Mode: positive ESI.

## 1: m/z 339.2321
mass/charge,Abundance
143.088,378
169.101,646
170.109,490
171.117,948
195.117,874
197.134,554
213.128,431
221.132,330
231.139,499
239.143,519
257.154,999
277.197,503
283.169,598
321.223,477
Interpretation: Composition C23H31O2+; not identified further. RT = 4.7 min.
Annotated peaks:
  143.088 C11H11+
  169.101 C13H13+
  171.117 C13H15+
  195.117 C15H15+
  197.134 C15H17+
  213.128 C15H17O+
  221.132 C17H17+
  231.139 C15H19O2+
  239.143 C17H19O+
  257.154 C17H21O2+
  277.197 C21H25+
  283.169 C19H23O2+
  321.223 C23H29O+

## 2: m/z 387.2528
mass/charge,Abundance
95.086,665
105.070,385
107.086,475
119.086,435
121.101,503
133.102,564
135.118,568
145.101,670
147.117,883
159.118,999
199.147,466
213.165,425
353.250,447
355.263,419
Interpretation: Composition C24H35O4+; not identified further. Class: Steroids and steroid derivatives. RT = 5.2 min.
Annotated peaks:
  95.086 C7H11+
  105.070 C8H9+
  107.086 C8H11+
  119.086 C9H11+
  121.101 C9H13+
  133.102 C10H13+
  135.118 C10H15+
  145.101 C11H13+
  147.117 C11H15+
  159.118 C12H15+
  199.147 C15H19+
  213.165 C16H21+

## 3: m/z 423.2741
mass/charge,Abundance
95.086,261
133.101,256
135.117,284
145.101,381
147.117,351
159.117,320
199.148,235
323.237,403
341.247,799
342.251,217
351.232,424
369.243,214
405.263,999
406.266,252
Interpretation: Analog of 12-Ketolithocholic acid (CC(CCC(=O)O)C1CCC2C3CCC4CC(O)CCC4(C)C3CC(=O)C12C); mass difference +31.9898, +O2. Likely C24H38O6, observed as [M+H]+. Treat the relationship as a lead only. RT = 5.2 min.
Annotated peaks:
  95.086 C7H11+
  133.101 C10H13+
  135.117 C10H15+
  145.101 C11H13+
  147.117 C11H15+
  159.117 C12H15+
  199.148 C15H19+
  341.247 C23H33O2+
  351.232 C24H31O2+
  369.243 C24H33O3+
  405.263 C24H37O5+

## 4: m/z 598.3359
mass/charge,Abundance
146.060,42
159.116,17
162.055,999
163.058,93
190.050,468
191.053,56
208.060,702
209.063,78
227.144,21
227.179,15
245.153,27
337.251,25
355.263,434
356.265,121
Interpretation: No confident match or formula. RT = 5.9 min

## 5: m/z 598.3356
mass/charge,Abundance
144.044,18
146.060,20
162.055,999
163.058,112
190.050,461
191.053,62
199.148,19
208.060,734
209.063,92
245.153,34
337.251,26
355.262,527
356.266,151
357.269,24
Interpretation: Unassigned. RT = 5.9 min

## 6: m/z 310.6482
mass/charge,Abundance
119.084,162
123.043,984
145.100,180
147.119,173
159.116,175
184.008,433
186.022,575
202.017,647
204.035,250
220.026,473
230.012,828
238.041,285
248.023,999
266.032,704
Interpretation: Not annotated. RT = 6.2 min

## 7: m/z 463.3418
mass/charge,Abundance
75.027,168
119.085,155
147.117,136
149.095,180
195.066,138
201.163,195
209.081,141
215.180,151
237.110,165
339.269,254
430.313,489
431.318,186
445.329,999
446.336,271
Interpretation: Ion formula probably C28H47O5+. RT = 6.3 min.
Annotated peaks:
  119.085 C9H11+
  147.117 C11H15+
  149.095 C10H13O+
  195.066 C10H11O4+
  201.163 C15H21+
  209.081 C11H13O4+
  215.180 C16H23+
  237.110 C13H17O4+
  445.329 C28H45O4+

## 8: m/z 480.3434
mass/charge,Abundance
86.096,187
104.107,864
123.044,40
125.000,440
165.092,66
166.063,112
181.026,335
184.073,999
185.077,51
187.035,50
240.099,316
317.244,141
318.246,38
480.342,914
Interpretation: Likely formula C24H50NO6P ([M+H]+, ion C24H51NO6P+). Class: Glycerophospholipids. RT = 6.8 min.
Annotated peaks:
  86.096 C5H12N+
  104.107 C5H14NO+
  123.044 C7H7O2+
  125.000 C2H6O4P+
  165.092 C10H13O2+
  166.063 C5H13NO3P+
  181.026 C5H10O5P+
  184.073 C5H15NO4P+
  187.035 C4H12O6P+
  240.099 C8H19NO5P+
  480.342 C24H51NO6P+ (precursor)

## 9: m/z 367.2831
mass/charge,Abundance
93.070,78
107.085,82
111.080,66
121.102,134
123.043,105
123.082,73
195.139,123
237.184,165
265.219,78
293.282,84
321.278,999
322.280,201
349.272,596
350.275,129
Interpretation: Likely formula C22H38O4 ([M+H]+, ion C22H39O4+). RT = 7.0 min.
Annotated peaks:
  93.070 C7H9+
  107.085 C8H11+
  111.080 C7H11O+
  121.102 C9H13+
  123.043 C7H7O2+
  123.082 C8H11O+
  195.139 C12H19O2+
  237.184 C15H25O2+
  265.219 C17H29O2+
  293.282 C20H37O+
  321.278 C21H37O2+
  349.272 C22H37O3+

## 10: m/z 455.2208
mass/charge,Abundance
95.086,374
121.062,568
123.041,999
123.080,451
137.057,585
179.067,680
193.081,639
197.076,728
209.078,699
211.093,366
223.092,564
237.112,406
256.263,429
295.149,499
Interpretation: No confident match or formula. RT = 8.1 min

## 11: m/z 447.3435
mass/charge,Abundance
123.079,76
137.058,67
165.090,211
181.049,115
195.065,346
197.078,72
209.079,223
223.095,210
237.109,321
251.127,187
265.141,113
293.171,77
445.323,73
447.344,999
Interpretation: Composition C28H47O4+; not identified further. RT = 8.2 min.
Annotated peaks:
  123.079 C8H11O+
  165.090 C10H13O2+
  181.049 C9H9O4+
  195.065 C10H11O4+
  209.079 C11H13O4+
  223.095 C12H15O4+
  251.127 C14H19O4+
  265.141 C15H21O4+
  447.344 C28H47O4+ (precursor)

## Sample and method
Organism or sample type: Mus musculus
Instrument: maXis
Preparation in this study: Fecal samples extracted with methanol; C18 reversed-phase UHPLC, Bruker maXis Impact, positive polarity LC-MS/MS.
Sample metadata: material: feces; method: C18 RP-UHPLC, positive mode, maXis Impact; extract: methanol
Project: SEED Mouse Fecal
